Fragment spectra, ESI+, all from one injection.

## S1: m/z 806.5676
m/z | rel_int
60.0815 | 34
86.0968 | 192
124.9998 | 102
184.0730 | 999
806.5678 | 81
Fragments are those of a phosphatidylcholine. Mass fits PC 38:6, C46H80NO8P, as [M+H]+. Only the total of carbons and double bonds is known. tR 578 s.

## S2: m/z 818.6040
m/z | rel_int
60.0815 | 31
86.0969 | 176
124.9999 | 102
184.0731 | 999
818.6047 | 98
Peaks explained: 184.0731 C5H15NO4P+, 124.9999 C2H6O4P+, 86.0969 C5H12N+. ether phosphatidylcholine; PC O-40:7; C48H84NO7P; [M+H]+. tR 652 s.

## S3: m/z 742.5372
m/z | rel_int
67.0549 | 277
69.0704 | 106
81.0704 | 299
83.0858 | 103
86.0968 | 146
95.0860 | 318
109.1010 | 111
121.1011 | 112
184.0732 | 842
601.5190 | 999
Peaks explained: 601.5190 C39H69O4+, 184.0732 C5H15NO4P+, 95.0860 C7H11+. The ion is C41H77NO8P+. Class: Glycerophospholipids. Estimated probability 1.00. tR 673 s.

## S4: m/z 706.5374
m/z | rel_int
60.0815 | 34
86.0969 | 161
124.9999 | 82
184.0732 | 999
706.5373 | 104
Fragments: 184.0732 C5H15NO4P+, 124.9999 C2H6O4P+, 86.0969 C5H12N+. phosphatidylcholine; PC 30:0; C38H76NO8P; [M+H]+. Sum composition; the individual chains are not resolved. tR 609 s.

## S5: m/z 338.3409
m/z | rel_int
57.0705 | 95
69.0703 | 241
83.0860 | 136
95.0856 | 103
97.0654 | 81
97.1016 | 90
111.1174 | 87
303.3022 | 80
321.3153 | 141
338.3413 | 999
Assigned ions: 321.3153 C22H41O+, 97.1016 C7H13+, 95.0856 C7H11+, 83.0860 C6H11+, 69.0703 C5H9+, 57.0705 C4H9+. The ion is C22H44NO+. Estimated probability 1.00. tR 512 s.

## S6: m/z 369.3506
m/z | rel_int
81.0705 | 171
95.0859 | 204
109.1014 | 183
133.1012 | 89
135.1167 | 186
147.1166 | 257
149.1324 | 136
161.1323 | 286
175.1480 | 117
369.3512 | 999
Peaks explained: 161.1323 C12H17+, 147.1166 C11H15+, 95.0859 C7H11+. The ion is C27H45+. Class: Steroids and steroid derivatives. Estimated probability 1.00. tR 526 s.

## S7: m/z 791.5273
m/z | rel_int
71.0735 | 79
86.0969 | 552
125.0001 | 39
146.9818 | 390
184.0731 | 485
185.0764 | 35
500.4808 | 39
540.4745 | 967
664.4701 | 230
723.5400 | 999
Unknown. tR 500 s.

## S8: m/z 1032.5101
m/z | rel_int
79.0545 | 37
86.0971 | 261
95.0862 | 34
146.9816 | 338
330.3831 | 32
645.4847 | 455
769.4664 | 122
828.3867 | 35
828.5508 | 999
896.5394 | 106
Unknown. tR 574 s.

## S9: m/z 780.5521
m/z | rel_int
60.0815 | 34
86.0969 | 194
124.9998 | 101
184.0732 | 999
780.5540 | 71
Peaks explained: 184.0732 C5H15NO4P+, 124.9998 C2H6O4P+, 86.0969 C5H12N+. Lipid: PC 36:5 (C44H78NO8P, [M+H]+). Sum composition; the individual chains are not resolved. tR 538 s.

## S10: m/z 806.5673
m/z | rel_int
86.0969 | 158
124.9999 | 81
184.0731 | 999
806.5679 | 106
Peaks explained: 184.0731 C5H15NO4P+, 124.9999 C2H6O4P+, 86.0969 C5H12N+. [M+H]+ of PC 38:6, C46H80NO8P (rule-based lipid annotation). Only the total of carbons and double bonds is known. tR 518 s.

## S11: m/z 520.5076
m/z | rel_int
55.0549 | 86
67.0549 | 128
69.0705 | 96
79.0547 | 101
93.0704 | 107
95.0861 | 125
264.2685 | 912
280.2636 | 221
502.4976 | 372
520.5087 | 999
Assigned ions: 502.4976 C34H64NO+, 280.2636 C18H34NO+, 264.2685 C18H34N+, 67.0549 C5H7+. Fragments are those of a ceramide. Mass fits Cer 18:1;O2/16:0, C34H67NO3, as [M+H-H2O]+. tR 625 s.

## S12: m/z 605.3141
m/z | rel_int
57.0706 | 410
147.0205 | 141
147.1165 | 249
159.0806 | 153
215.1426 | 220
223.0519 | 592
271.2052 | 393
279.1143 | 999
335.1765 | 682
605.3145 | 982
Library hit: Bis (2,4-di-tert-butylphenyl) pentaerythritol diphosphite; C33H50O6P2; [M+H]+; CC(C)(C)c1ccc(OP2OCC3(CO2)COP(Oc2ccc(C(C)(C)C)cc2C(C)(C)C)OC3)c(C(C)(C)C)c1. No standard was run, so an isomer is possible. tR 551 s.

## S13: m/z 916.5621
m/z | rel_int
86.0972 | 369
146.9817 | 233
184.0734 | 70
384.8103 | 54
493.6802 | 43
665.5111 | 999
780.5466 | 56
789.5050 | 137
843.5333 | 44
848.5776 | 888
Not annotated. tR 517 s.

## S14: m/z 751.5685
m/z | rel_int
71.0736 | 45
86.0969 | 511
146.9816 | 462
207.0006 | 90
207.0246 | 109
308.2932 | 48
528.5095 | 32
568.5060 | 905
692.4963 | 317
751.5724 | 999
Main product ions: 568.5060 C36H67NNaO2+, 146.9816 C2H5NaO4P+, 86.0969 C5H12N+. Ion C41H81N2NaO6P+, likely [M+Na]+ of C41H81N2O6P; structure open. Class: Sphingolipids. Estimated probability 0.96. tR 627 s.

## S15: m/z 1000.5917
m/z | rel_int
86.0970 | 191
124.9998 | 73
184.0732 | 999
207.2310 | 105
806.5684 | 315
Unknown. tR 586 s.

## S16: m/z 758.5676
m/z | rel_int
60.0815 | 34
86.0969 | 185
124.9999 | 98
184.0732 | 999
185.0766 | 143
Fragment formulas: 184.0732 C5H15NO4P+, 124.9999 C2H6O4P+, 86.0969 C5H12N+. [M+H]+ of PC 34:2, C42H80NO8P (rule-based lipid annotation). Sum composition; the individual chains are not resolved. tR 652 s.

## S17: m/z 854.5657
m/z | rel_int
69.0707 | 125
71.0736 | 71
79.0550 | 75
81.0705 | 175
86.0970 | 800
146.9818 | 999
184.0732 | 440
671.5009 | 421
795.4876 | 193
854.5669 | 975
Assigned ions: 146.9818 C2H5NaO4P+, 86.0970 C5H12N+, 81.0705 C6H9+. Ion C48H82NNaO8P+, likely [M+Na]+ of C48H82NO8P; structure open. Estimated probability 0.90. tR 590 s.

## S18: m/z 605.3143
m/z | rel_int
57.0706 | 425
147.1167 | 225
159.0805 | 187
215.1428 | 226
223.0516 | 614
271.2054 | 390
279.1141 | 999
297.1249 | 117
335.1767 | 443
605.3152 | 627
Fragments: 271.2054 C19H27O+, 223.0516 C11H12O3P+, 215.1428 C15H19O+, 159.0805 C11H11O+, 147.1167 C11H15+, 57.0706 C4H9+. Putatively Bis (2,4-di-tert-butylphenyl) pentaerythritol diphosphite (C33H50O6P2, [M+H]+): CC(C)(C)c1ccc(OP2OCC3(CO2)COP(Oc2ccc(C(C)(C)C)cc2C(C)(C)C)OC3)c(C(C)(C)C)c1. tR 526 s.

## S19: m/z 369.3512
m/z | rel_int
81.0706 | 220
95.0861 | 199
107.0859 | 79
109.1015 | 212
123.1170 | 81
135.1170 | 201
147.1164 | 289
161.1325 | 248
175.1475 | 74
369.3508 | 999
The ion is C27H45+. Class: Steroids and steroid derivatives. Estimated probability 1.00. tR 598 s.
Possible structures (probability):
- Cholestan-3-One, CC(C)CCCC(C)C1CCC2C3CCC4CC(=O)CCC4(C)C3CCC12C as [M+H-H2O]+ 0.18
- 5-beta-cholestan-3-beta,6-beta-diol, CC(C)CCCC(C)C1CCC2C3CC(O)C4CC(O)CCC4(C)C3CCC12C as [M+H-2H2O]+ 0.07
- 5beta-cholestane-3alpha,7alpha-diol, CC(C)CCCC(C)C1CCC2C3C(O)CC4CC(O)CCC4(C)C3CCC12C as [M+H-2H2O]+ 0.06
- 5alpha-Hydroxycholesterol, CC(C)CCCC(C)C1CCC2C3CCC4(O)CC(O)CCC4(C)C3CCC12C as [M+H-2H2O]+ 0.06
- CC(C)CCCC(C)C1CCC2C3CCC4CC(O)CC(O)C4(C)C3CCC12C as [M+H-2H2O]+ 0.05
- none of these 0.58

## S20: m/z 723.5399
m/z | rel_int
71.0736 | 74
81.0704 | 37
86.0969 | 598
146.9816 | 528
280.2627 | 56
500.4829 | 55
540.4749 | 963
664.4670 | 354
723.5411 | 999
Assigned ions: 664.4670 C36H68NNaO6P+, 540.4749 C34H63NNaO2+, 280.2627 C16H35NNaO+, 146.9816 C2H5NaO4P+, 86.0969 C5H12N+. [M+Na]+ of SM 34:2;O2, C39H77N2O6P. Estimated probability 0.98. tR 521 s.

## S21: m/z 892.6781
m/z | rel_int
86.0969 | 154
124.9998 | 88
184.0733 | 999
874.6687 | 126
Fragment formulas: 874.6687 C52H93NO7P+, 184.0733 C5H15NO4P+, 86.0969 C5H12N+. Fragments are those of a phosphatidylcholine. Mass fits PC 44:5, C52H94NO8P, as [M+H]+. Sum composition; the individual chains are not resolved. tR 512 s.

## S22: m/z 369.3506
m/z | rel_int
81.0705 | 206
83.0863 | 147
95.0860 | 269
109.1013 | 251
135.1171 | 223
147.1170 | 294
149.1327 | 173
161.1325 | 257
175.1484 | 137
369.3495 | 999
Unknown. tR 554 s.

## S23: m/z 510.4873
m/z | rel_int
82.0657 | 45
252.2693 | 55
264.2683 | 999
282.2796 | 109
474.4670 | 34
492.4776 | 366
Fragment formulas: 492.4776 C32H62NO2+, 282.2796 C18H36NO+, 264.2683 C18H34N+, 252.2693 C17H34N+, 82.0657 C5H8N+. Lipid: Cer 18:1;O2/14:0 (C32H63NO3, [M+H]+). tR 591 s.

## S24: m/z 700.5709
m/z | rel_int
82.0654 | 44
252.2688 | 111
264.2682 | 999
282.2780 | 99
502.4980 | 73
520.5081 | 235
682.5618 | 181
Fragments: 520.5081 C34H66NO2+, 264.2682 C18H34N+. Level 3: HexCer 18:1;O2/16:0 | C40H77NO8 | [M+H]+. Double-bond positions are not determined. tR 668 s.

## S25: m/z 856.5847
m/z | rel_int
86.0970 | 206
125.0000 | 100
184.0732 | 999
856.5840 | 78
Assigned ions: 184.0732 C5H15NO4P+, 125.0000 C2H6O4P+, 86.0970 C5H12N+. [M+H]+ of PC 42:9, C50H82NO8P (rule-based lipid annotation). tR 534 s.

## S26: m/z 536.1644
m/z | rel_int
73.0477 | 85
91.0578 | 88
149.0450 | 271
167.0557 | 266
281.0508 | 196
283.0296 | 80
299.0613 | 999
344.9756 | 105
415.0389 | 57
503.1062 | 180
Unknown. tR 553 s.

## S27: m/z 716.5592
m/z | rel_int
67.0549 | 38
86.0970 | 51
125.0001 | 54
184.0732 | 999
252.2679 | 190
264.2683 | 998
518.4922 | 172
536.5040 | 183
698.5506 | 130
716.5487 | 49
Level 3: PC O-32:2 | C40H78NO7P | [M+H]+. tR 628 s.

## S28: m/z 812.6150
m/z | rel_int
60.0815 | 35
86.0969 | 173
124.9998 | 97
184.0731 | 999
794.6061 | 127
Assigned ions: 794.6061 C46H85NO7P+, 184.0731 C5H15NO4P+, 124.9998 C2H6O4P+, 86.0969 C5H12N+. [M+H]+ of PC 38:3, C46H86NO8P (rule-based lipid annotation). tR 543 s.

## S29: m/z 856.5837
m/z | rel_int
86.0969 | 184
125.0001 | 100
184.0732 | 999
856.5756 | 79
Main product ions: 184.0732 C5H15NO4P+, 86.0969 C5H12N+. Lipid: PC 42:9 (C50H82NO8P, [M+H]+). tR 501 s.

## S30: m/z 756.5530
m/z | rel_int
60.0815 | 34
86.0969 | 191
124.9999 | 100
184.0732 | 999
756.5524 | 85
PC 34:3, C42H78NO8P, [M+H]+; phosphatidylcholine by its class-specific fragments. tR 563 s.

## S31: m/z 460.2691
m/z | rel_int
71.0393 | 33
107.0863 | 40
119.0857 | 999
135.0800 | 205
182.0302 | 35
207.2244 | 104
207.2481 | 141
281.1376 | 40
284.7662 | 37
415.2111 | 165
Unassigned. tR 570 s.

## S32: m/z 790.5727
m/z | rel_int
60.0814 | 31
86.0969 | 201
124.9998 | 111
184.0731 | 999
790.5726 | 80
Peaks explained: 184.0731 C5H15NO4P+, 124.9998 C2H6O4P+, 86.0969 C5H12N+. Lipid: PC O-38:7 (C46H80NO7P, [M+H]+). Only the total of carbons and double bonds is known. tR 640 s.

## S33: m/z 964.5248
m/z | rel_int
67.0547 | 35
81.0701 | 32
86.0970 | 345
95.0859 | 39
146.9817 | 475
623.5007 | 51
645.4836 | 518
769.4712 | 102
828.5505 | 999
Unknown. tR 570 s.

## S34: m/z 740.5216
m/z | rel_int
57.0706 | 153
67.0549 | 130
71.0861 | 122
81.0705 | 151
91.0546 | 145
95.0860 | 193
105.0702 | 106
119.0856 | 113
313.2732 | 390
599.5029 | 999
Peaks explained: 599.5029 C39H67O4+, 313.2732 C19H37O3+, 95.0860 C7H11+. Level 3: PE 36:4 | C41H74NO8P | [M+H]+. Sum composition; the individual chains are not resolved. tR 657 s.

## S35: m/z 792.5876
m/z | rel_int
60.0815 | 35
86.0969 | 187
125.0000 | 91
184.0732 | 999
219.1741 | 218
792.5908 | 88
Peaks explained: 219.1741 C15H23O+, 184.0732 C5H15NO4P+. [M+H]+ of PC O-38:6, C46H82NO7P (rule-based lipid annotation). Sum composition; the individual chains are not resolved. tR 615 s.

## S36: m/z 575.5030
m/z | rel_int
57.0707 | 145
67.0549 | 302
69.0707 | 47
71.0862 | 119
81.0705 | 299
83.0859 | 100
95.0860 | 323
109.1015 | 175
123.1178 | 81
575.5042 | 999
Main product ions: 109.1015 C8H13+, 95.0860 C7H11+, 81.0705 C6H9+, 71.0862 C5H11+, 67.0549 C5H7+, 57.0707 C4H9+. Ion C37H67O4+, likely [M+H-H2O]+ of C37H68O5; structure open. Class: Glycerolipids. Estimated probability 0.92. tR 561 s.

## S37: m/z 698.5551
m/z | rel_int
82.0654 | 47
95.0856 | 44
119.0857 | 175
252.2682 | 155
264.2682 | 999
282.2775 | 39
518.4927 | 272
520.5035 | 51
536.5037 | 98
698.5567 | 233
hexosylceramide; HexCer 18:1;O2/16:1; C40H75NO8; [M+H]+. Double-bond positions are not determined. tR 516 s.

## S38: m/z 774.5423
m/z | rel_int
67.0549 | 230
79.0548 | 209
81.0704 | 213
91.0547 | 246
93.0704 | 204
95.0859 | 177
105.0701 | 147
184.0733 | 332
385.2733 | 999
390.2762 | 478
Fragments: 390.2762 C20H41NO4P+, 184.0733 C5H15NO4P+, 91.0547 C7H7+. The ion is C45H77NO7P+. Class: Glycerophospholipids. Estimated probability 0.94. tR 670 s.

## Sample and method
Sample origin: Homo sapiens
MS platform: Q-Exactive HF
Run details: treatment: after mindfulness training; time: after training
Title: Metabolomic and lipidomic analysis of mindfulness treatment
